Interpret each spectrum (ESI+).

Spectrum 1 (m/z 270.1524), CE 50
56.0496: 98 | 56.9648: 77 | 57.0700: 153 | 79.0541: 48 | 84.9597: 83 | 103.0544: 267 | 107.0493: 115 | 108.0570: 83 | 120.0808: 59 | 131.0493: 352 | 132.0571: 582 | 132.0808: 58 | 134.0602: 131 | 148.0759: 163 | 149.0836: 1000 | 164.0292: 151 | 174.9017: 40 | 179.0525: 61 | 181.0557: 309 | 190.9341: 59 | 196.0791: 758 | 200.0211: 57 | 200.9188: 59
Likely formula C14H23NO2S ([M+H]+, ion C14H24NO2S+). Estimated probability 0.95.
Peak assignments: 56.0496: C3H6N+ | 57.0700: C4H9+ | 79.0541: C6H7+ | 103.0544: C8H7+ | 107.0493: C7H7O+ | 120.0808: C8H10N+ | 131.0493: C9H7O+ | 132.0571: C9H8O+• | 132.0808: C9H10N+ | 148.0759: C9H10NO+ | 149.0836: C9H11NO+• | 181.0557: C9H11NOS+• | 196.0791: C10H14NOS+

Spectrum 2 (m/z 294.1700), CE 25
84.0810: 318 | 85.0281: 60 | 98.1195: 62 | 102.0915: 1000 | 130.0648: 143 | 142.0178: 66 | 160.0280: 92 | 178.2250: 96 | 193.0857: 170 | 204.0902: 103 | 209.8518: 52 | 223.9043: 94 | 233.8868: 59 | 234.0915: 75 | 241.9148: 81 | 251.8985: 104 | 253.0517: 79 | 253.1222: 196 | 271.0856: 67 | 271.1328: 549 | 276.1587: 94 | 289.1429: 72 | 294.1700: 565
Ion formula C16H24NO4+; adduct and structure open. Estimated probability 0.99.
Peak assignments: 84.0810: C5H10N+ | 85.0281: C4H5O2+ | 102.0915: C5H12NO+ | 130.0648: C9H8N+ | 193.0857: C11H13O3+ | 294.1700: C16H24NO4+ precursor

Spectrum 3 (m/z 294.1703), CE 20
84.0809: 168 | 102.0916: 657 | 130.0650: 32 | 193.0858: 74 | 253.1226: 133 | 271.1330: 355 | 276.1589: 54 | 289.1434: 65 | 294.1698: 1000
Ion formula C16H24NO4+; adduct and structure open. Estimated probability 0.99.
Peak assignments: 84.0809: C5H10N+ | 102.0916: C5H12NO+ | 130.0650: C9H8N+ | 193.0858: C11H13O3+ | 276.1589: C16H22NO3+ | 294.1698: C16H24NO4+ precursor

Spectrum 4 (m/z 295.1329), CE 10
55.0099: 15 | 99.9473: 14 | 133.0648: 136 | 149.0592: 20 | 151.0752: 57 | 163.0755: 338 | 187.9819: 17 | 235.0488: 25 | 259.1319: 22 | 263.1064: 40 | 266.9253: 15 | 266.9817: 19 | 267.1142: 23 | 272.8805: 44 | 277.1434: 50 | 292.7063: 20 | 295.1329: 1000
Ion formula C19H19O3+; adduct and structure open. Estimated probability 0.93.
Peak assignments: 133.0648: C9H9O+ | 149.0592: C9H9O2+ | 151.0752: C9H11O2+ | 163.0755: C10H11O2+ | 263.1064: C18H15O2+ | 295.1329: C19H19O3+ precursor

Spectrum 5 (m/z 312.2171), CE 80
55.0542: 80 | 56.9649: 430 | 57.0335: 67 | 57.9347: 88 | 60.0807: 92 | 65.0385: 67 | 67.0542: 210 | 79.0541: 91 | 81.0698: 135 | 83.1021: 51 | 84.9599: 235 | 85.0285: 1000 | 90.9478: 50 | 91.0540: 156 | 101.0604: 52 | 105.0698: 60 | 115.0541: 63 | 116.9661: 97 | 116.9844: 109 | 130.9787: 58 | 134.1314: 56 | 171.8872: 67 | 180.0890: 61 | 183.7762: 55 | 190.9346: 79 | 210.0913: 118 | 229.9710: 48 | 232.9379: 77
Ion formula C17H30NO4+; adduct and structure open. Likely class: Fatty Acyls. Estimated probability 0.94.
Peak assignments: 55.0542: C4H7+ | 57.0335: C3H5O+ | 60.0807: C3H10N+ | 65.0385: C5H5+ | 67.0542: C5H7+ | 79.0541: C6H7+ | 81.0698: C6H9+ | 85.0285: C4H5O2+ | 91.0540: C7H7+ | 101.0604: C5H9O2+ | 105.0698: C8H9+ | 115.0541: C9H7+

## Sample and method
Source given for the study: Homo sapiens
Title: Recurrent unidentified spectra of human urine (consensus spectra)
